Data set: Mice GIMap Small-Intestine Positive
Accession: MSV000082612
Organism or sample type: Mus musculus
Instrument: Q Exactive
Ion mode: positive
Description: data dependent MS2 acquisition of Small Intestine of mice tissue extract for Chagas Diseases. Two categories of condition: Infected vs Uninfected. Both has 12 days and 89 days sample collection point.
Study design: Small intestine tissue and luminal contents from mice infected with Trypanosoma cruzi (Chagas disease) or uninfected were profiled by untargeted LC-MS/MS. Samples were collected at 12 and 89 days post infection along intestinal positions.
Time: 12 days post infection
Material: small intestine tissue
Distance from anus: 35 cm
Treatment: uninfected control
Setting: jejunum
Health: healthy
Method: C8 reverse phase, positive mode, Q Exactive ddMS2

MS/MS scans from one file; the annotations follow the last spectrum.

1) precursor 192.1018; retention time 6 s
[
1) 58.065 / 39
2) 60.045 / 58 "C2H6NO+ loss of C9H8O"
3) 72.081 / 63 "C4H10N+ loss of C7H4O2"
4) 74.060 / 43 "C3H8NO+ loss of C8H6O"
5) 79.054 / 53 "C6H7+ loss of C5H7NO2"
6) 82.065 / 24
7) 84.045 / 44 "C4H6NO+ loss of C7H8O"
8) 91.054 / 150 "C7H7+ loss of C4H7NO2"
9) 93.070 / 37
10) 102.091 / 24
11) 103.054 / 117 "C8H7+ loss of C3H7NO2"
12) 105.034 / 47 "C7H5O+ loss of C4H9NO"
13) 105.070 / 270 "C8H9+ loss of C3H5NO2"
14) 107.049 / 90 "C7H7O+ loss of C4H7NO"
15) 114.055 / 25
16) 117.057 / 43
17) 118.065 / 158 "C8H8N+ loss of C3H6O2"
18) 119.049 / 43 "C8H7O+ loss of C3H7NO"
19) 120.081 / 376 "C8H10N+ loss of C3H4O2"
20) 121.065 / 138 "C8H9O+ loss of C3H5NO"
21) 121.084 / 46
22) 122.060 / 45 "C7H8NO+ loss of C4H6O"
23) 129.070 / 107 "C10H9+ loss of CH5NO2"
24) 136.075 / 42 "C8H10NO+ loss of C3H4O"
25) 146.060 / 537 "C9H8NO+ loss of C2H6O"
26) 146.096 / 999 "C10H12N+ loss of CH2O2"
27) 150.055 / 50 "C8H8NO2+ loss of C3H6"
28) 151.123 / 25
29) 164.034 / 52
30) 164.082 / 52
31) 164.107 / 46 "C10H14NO+ loss of CO"
32) 174.019 / 43
33) 174.054 / 44
34) 174.091 / 45 "C11H12NO+ loss of H2O"
35) 174.112 / 62
36) 192.100 / 244 "precursor"
]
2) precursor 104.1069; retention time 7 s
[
1) 53.039 / 29
2) 55.055 / 74 "C4H7+ loss of CH7NO"
3) 56.050 / 63 "C3H6N+ loss of C2H8O"
4) 58.029 / 37
5) 58.065 / 999 "C3H8N+ loss of C2H6O"
6) 59.049 / 94 "C3H7O+ loss of C2H7N"
7) 60.045 / 36
8) 60.081 / 25
9) 61.011 / 75
10) 61.029 / 24
11) 62.060 / 89 "C2H8NO+ loss of C3H6"
12) 69.034 / 36
13) 69.070 / 41 "C5H9+ loss of H2O + NH3"
14) 71.073 / 47
15) 73.065 / 34
16) 74.060 / 61 "C3H8NO+ loss of C2H6"
17) 76.076 / 21
18) 86.060 / 127
19) 86.096 / 565 "C5H12N+ loss of H2O"
20) 87.044 / 89
21) 95.049 / 31
22) 104.107 / 361 "precursor"
]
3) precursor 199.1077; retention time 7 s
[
1) 55.055 / 812 "C4H7+ loss of C5H8N2O3"
2) 56.050 / 221 "C3H6N+ loss of C6H9NO3"
3) 57.070 / 392 "C4H9+ loss of C5H6N2O3"
4) 58.065 / 226 "C3H8N+ loss of C6H7NO3"
5) 67.054 / 326 "C5H7+ loss of C4H8N2O3"
6) 69.070 / 940 "C5H9+ loss of C4H6N2O3"
7) 70.065 / 878 "C4H8N+ loss of C5H7NO3"
8) 71.049 / 190 "C4H7O+ loss of C5H8N2O2"
9) 72.081 / 670 "C4H10N+ loss of C5H5NO3"
10) 74.096 / 435 "C4H12N+ loss of C5H3NO3"
11) 79.054 / 285 "C6H7+ loss of C3H8N2O3"
12) 81.070 / 437 "C6H9+ loss of C3H6N2O3"
13) 82.065 / 232 "C5H8N+ loss of C4H7NO3"
14) 83.049 / 237 "C5H7O+ loss of C4H8N2O2"
15) 83.085 / 428 "C6H11+ loss of C3H4N2O3"
16) 84.044 / 496 "C4H6NO+ loss of C5H9NO2"
17) 84.081 / 313 "C5H10N+ loss of C4H5NO3"
18) 86.060 / 357 "C4H8NO+ loss of C5H7NO2"
19) 86.096 / 411 "C5H12N+ loss of C4H3NO3"
20) 93.070 / 352 "C7H9+ loss of C2H6N2O3"
21) 95.049 / 197 "C6H7O+ loss of C3H8N2O2"
22) 95.085 / 275 "C7H11+ loss of C2H4N2O3"
23) 97.065 / 233 "C6H9O+ loss of C3H6N2O2"
24) 97.101 / 271 "C7H13+ loss of C2H2N2O3"
25) 98.060 / 324 "C5H8NO+ loss of C4H7NO2"
26) 100.076 / 232 "C5H10NO+ loss of C4H5NO2"
27) 107.085 / 255 "C8H11+ loss of CH4N2O3"
28) 112.076 / 180 "C6H10NO+ loss of C3H5NO2"
29) 121.101 / 182
30) 125.071 / 239 "C6H9N2O+ loss of C3H6O2"
31) 129.065 / 265 "C5H9N2O2+ loss of C4H6O"
32) 139.086 / 182 "C7H11N2O+ loss of C2H4O2"
33) 153.102 / 612 "C8H13N2O+ loss of CH2O2"
34) 154.086 / 362 "C8H12NO2+ loss of CH3NO"
35) 181.097 / 459 "C9H13N2O2+ loss of H2O"
36) 199.107 / 999 "precursor"
]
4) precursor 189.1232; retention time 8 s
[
1) 55.054 / 158 "C4H7+ loss of C4H10N2O3"
2) 56.050 / 135 "C3H6N+ loss of C5H11NO3"
3) 58.065 / 269 "C3H8N+ loss of C5H9NO3"
4) 60.045 / 138 "C2H6NO+ loss of C6H11NO2"
5) 70.065 / 182 "C4H8N+ loss of C4H9NO3"
6) 72.044 / 84 "C3H6NO+ loss of C5H11NO2"
7) 72.081 / 999 "C4H10N+ loss of C4H7NO3"
8) 74.060 / 101 "C3H8NO+ loss of C5H9NO2"
9) 84.044 / 143 "C4H6NO+ loss of C4H11NO2"
10) 84.081 / 186 "C5H10N+ loss of C3H7NO3"
11) 86.060 / 116 "C4H8NO+ loss of C4H9NO2"
12) 86.096 / 232 "C5H12N+ loss of C3H5NO3"
13) 91.054 / 199 "C7H7+ loss of CH10N2O3"
14) 98.060 / 149 "C5H8NO+ loss of C3H9NO2"
15) 100.076 / 375 "C5H10NO+ loss of C3H7NO2"
16) 100.112 / 82 "C6H14N+ loss of C2H3NO3"
17) 105.070 / 190
18) 112.076 / 195 "C6H10NO+ loss of C2H7NO2"
19) 114.092 / 312 "C6H12NO+ loss of C2H5NO2"
20) 118.065 / 129 "C8H8N+ loss of H9NO3"
21) 118.086 / 127 "C5H12NO2+ loss of C3H5NO"
22) 119.085 / 113
23) 120.081 / 148
24) 126.091 / 102 "C7H12NO+ loss of CH5NO2"
25) 129.102 / 81 "C6H13N2O+ loss of C2H4O2"
26) 130.086 / 95 "C6H12NO2+ loss of C2H5NO"
27) 132.102 / 82 "C6H14NO2+ loss of C2H3NO"
28) 133.101 / 112
29) 143.118 / 118 "C7H15N2O+ loss of CH2O2"
30) 144.081 / 187
31) 144.101 / 139 "C7H14NO2+ loss of CH3NO"
32) 161.060 / 83
33) 171.113 / 230 "C8H15N2O2+ loss of H2O"
34) 172.097 / 146 "C8H14NO3+ loss of NH3"
35) 172.133 / 150
36) 189.124 / 640 "precursor"
]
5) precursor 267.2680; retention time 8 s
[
1) 53.039 / 37 "C4H5+"
2) 55.054 / 419 "C4H7+"
3) 56.050 / 44
4) 57.070 / 999 "C4H9+"
5) 67.054 / 535 "C5H7+"
6) 69.070 / 463 "C5H9+ loss of C13H26O"
7) 70.065 / 106
8) 71.049 / 54 "C4H7O+ loss of C14H28"
9) 71.085 / 493 "C5H11+ loss of C13H24O"
10) 79.054 / 131 "C6H7+ loss of C12H28O"
11) 81.033 / 36
12) 81.070 / 814 "C6H9+ loss of C12H26O"
13) 83.085 / 257 "C6H11+ loss of C12H24O"
14) 84.044 / 67
15) 85.065 / 55 "C5H9O+ loss of C13H26"
16) 85.101 / 259 "C6H13+ loss of C12H22O"
17) 91.054 / 54
18) 93.070 / 241 "C7H9+ loss of C11H26O"
19) 95.049 / 66
20) 95.085 / 993 "C7H11+ loss of C11H24O"
21) 97.065 / 54
22) 97.101 / 260 "C7H13+ loss of C11H22O"
23) 99.044 / 49
24) 99.080 / 37 "C6H11O+ loss of C12H24"
25) 105.070 / 128
26) 107.085 / 55
27) 109.064 / 53
28) 109.101 / 431 "C8H13+ loss of C10H22O"
29) 111.117 / 98 "C8H15+ loss of C10H20O"
30) 119.086 / 47
31) 123.116 / 209 "C9H15+ loss of C9H20O"
32) 133.101 / 52
33) 137.133 / 53 "C10H17+ loss of C8H18O"
34) 147.116 / 49
35) 157.100 / 56
36) 249.185 / 142
]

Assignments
1 (192.1018): Ion formula C11H14NO2+; adduct and structure open.
2 (104.1069): Ion formula C5H14NO+; adduct and structure open.
3 (199.1077): Ion formula C9H15N2O3+; adduct and structure open.
4 (189.1232): Ion C8H17N2O3+, likely [M+H]+ of C8H16N2O3; structure open. (p = 0.88)
5 (267.2680): [M+H-H2O]+ of stearic acid (C18H36O2); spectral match. CCCCCCCCCCCCCCCCCC(=O)O Chain isomers are possible.
